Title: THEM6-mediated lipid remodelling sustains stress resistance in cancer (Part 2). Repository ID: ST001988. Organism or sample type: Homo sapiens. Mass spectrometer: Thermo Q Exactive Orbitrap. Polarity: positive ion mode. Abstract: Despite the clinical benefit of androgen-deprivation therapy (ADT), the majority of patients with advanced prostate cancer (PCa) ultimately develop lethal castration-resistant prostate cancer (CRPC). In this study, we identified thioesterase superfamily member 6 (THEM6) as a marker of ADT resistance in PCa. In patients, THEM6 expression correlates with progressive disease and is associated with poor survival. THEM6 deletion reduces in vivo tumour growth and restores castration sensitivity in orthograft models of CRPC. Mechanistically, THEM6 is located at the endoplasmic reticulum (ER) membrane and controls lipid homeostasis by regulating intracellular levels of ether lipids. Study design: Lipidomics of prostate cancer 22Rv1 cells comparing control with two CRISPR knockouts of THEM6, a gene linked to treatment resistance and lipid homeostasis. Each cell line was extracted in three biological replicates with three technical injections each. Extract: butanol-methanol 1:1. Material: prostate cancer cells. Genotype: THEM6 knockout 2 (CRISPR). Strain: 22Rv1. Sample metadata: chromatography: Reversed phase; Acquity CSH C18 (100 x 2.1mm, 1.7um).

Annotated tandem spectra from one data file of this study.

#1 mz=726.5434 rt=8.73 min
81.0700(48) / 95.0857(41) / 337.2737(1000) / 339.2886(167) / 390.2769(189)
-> C41H77NO7P+; most likely C41H76NO7P as [M+H]+. No structure assigned. Class: Glycerophospholipids. Confidence 0.96.
Annotated peaks: 81.0700: C6H9+; 95.0857: C7H11+; 337.2737: C21H37O3+; 339.2886: C21H39O3+; 390.2769: C20H41NO4P+

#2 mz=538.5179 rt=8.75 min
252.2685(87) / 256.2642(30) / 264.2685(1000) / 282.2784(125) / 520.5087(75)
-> ceramide; Cer 18:1;O2/16:0; C34H67NO3; [M+H]+.
Annotated peaks: 252.2685: C17H34N+; 264.2685: C18H34N+; 282.2784: C18H36NO+; 520.5087: C34H66NO2+ (loss of H2O)

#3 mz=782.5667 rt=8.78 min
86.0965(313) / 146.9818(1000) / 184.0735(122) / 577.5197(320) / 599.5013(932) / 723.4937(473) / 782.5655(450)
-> Composition C42H82NNaO8P+; not identified further. Confidence 0.97.
Annotated peaks: 86.0965: C5H12N+; 146.9818: C2H5NaO4P+; 577.5197: C37H69O4+; 723.4937: C39H73NaO8P+ (loss of C3H9N); 782.5655: precursor

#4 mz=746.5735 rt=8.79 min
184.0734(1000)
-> [M+H]+ of PC 33:1, C41H80NO8P. Confidence 0.97.
Annotated peaks: 184.0734: C5H15NO4P+

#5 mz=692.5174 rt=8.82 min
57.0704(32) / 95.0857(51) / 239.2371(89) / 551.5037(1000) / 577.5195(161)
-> No confident match or formula.

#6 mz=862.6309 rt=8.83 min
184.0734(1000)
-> [M+H]+ of PC 42:6, C50H88NO8P (rule-based lipid annotation).
Annotated peaks: 184.0734: C5H15NO4P+

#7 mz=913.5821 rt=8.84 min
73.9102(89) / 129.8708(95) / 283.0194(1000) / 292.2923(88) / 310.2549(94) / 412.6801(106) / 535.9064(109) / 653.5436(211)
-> No annotation.

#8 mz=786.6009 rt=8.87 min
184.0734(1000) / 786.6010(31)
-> Composition C44H85NO8P+; not identified further. Confidence 1.00.
Annotated peaks: 184.0734: C5H15NO4P+; 786.6010: precursor

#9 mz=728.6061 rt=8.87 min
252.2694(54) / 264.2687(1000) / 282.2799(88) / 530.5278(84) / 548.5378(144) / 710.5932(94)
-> hexosylceramide; HexCer 18:1;O2/18:0; C42H81NO8; [M+H]+. Double-bond positions are not determined.
Annotated peaks: 252.2694: C17H34N+; 264.2687: C18H34N+; 282.2799: C18H36NO+; 530.5278: C36H68NO+ (loss of C6H14O7); 710.5932: C42H80NO7+ (loss of H2O)

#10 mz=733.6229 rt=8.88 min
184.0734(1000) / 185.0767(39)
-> C41H86N2O6P+; most likely C41H85N2O6P as [M+H]+. No structure assigned. Confidence 1.00.
Annotated peaks: 184.0734: C5H15NO4P+

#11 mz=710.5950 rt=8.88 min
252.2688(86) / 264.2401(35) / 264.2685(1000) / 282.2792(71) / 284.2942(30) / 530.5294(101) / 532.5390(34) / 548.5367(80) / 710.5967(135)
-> C42H80NO7+; most likely C42H81NO8 as [M+H-H2O]+. No structure assigned. Confidence 0.99.
Annotated peaks: 252.2688: C17H34N+; 264.2685: C18H34N+; 282.2792: C18H36NO+; 530.5294: C36H68NO+ (loss of C6H12O6); 710.5967: precursor

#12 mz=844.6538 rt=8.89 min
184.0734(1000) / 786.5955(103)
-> Not annotated.

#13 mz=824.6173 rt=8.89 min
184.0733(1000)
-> Composition C47H87NO8P+; not identified further. Confidence 0.99.
Annotated peaks: 184.0733: C5H15NO4P+

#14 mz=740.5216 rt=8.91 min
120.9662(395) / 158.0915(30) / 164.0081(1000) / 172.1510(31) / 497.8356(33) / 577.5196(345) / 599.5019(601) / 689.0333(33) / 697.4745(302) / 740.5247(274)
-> [M+Na]+ of PE 34:1, C39H76NO8P. This ion alone may not settle the call. Confidence 0.92.
Annotated peaks: 164.0081: C2H8NNaO4P+; 599.5019: C37H68NaO4+ (loss of C2H8NO4P); 740.5247: precursor

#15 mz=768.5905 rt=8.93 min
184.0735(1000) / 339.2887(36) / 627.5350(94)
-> ether phosphatidylcholine; PC O-36:4; C44H82NO7P; [M+H]+. Sum composition; the individual chains are not resolved.
Annotated peaks: 184.0735: C5H15NO4P+; 627.5350: C41H71O4+ (loss of C3H12NO3P)

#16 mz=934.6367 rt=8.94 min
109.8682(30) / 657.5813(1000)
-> PI 40:3, C49H89O13P, [M+NH4]+; phosphatidylinositol by its class-specific fragments.
Annotated peaks: 657.5813: C43H77O4+

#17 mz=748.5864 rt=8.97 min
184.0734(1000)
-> C41H83NO8P+; most likely C41H82NO8P as [M+H]+. No structure assigned. Confidence 0.98.
Annotated peaks: 184.0734: C5H15NO4P+

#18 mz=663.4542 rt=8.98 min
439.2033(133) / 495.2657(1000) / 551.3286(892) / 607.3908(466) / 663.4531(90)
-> Neutral formula C42H63O4P ([M+H]+); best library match Tris(2,4-di-tert-butylphenyl)phosphate, SMILES CC(C)(C)c1ccc(OP(=O)(Oc2ccc(C(C)(C)C)cc2C(C)(C)C)Oc2ccc(C(C)(C)C)cc2C(C)(C)C)c(C(C)(C)C)c1.
Annotated peaks: 439.2033: C26H32O4P+; 495.2657: C30H40O4P+ (loss of C12H24); 551.3286: C34H48O4P+ (loss of C8H16); 607.3908: C38H56O4P+ (loss of C4H8); 663.4531: precursor

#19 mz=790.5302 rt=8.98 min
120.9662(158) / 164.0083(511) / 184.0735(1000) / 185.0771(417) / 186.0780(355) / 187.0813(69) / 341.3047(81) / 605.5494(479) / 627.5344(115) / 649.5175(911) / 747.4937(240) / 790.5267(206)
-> Not annotated.

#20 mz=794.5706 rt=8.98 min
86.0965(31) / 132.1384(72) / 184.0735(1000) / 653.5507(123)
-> Composition C45H81NO8P+; not identified further. Class: Glycerophospholipids. Confidence 0.99.
Annotated peaks: 132.1384: C7H18NO+; 184.0735: C5H15NO4P+; 653.5507: C43H73O4+ (loss of C2H8NO4P)

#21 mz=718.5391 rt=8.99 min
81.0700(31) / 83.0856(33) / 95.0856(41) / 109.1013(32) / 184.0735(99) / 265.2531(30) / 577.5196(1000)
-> Composition C39H77NO8P+; not identified further. Class: Glycerophospholipids. Confidence 1.00.
Annotated peaks: 95.0856: C7H11+; 184.0735: C5H15NO4P+; 577.5196: C37H69O4+ (loss of C2H8NO4P)

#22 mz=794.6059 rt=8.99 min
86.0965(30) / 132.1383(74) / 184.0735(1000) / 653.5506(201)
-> ether phosphatidylcholine; PC O-38:5; C46H84NO7P; [M+H]+.
Annotated peaks: 132.1383: C7H18NO+; 184.0735: C5H15NO4P+

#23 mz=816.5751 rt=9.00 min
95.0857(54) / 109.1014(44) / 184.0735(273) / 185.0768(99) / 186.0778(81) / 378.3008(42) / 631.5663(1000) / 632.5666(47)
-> [M+H]+ of PS 38:2, C44H82NO10P (rule-based lipid annotation).
Annotated peaks: 95.0857: C7H11+; 109.1014: C8H13+; 378.3008: C23H40NO3+; 631.5663: C41H75O4+ (loss of C3H8NO6P)

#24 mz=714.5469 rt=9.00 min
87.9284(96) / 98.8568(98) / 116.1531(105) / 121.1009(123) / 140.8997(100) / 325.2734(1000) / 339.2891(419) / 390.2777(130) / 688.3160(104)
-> Composition C40H77NO7P+; not identified further. Class: Glycerophospholipids. Confidence 1.00.
Annotated peaks: 121.1009: C9H13+; 325.2734: C20H37O3+; 339.2891: C21H39O3+

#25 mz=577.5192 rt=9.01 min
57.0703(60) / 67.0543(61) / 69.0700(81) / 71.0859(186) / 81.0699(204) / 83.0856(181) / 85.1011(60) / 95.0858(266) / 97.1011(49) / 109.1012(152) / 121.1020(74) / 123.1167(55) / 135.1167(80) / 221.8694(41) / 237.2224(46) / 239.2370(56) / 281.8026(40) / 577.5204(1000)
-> Composition C37H69O4+; not identified further. Class: Glycerolipids. Confidence 1.00.
Annotated peaks: 57.0703: C4H9+; 67.0543: C5H7+; 69.0700: C5H9+; 71.0859: C5H11+; 81.0699: C6H9+; 83.0856: C6H11+; 85.1011: C6H13+; 95.0858: C7H11+; 97.1011: C7H13+; 109.1012: C8H13+; 121.1020: C9H13+; 123.1167: C9H15+; 135.1167: C10H15+; 237.2224: C16H29O+; 239.2370: C16H31O+; 577.5204: precursor

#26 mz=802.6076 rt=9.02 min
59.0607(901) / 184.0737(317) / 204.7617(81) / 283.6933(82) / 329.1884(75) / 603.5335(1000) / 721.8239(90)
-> No annotation.

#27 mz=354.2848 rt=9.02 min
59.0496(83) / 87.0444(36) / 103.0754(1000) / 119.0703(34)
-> C17H40NO6+; most likely C17H36O6 as [M+NH4]+. No structure assigned. Class: Organooxygen compounds. Confidence 0.93.
Possible structures for C17H36O6 [M+NH4]+ (probability): CCCCOCCOCCOCOCCOCCOCCCC, p=42%; other, p=58%
Annotated peaks: 59.0496: C3H7O+; 103.0754: C5H11O2+

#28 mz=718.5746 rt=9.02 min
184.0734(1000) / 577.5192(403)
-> Lipid: PC O-32:1 (C40H80NO7P, [M+H]+). Only the total of carbons and double bonds is known.
Annotated peaks: 184.0734: C5H15NO4P+; 577.5192: C37H69O4+ (loss of C3H12NO3P)

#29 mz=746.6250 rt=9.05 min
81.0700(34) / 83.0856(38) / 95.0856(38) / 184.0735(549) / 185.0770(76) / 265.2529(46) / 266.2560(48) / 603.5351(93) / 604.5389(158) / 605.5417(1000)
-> Not annotated.
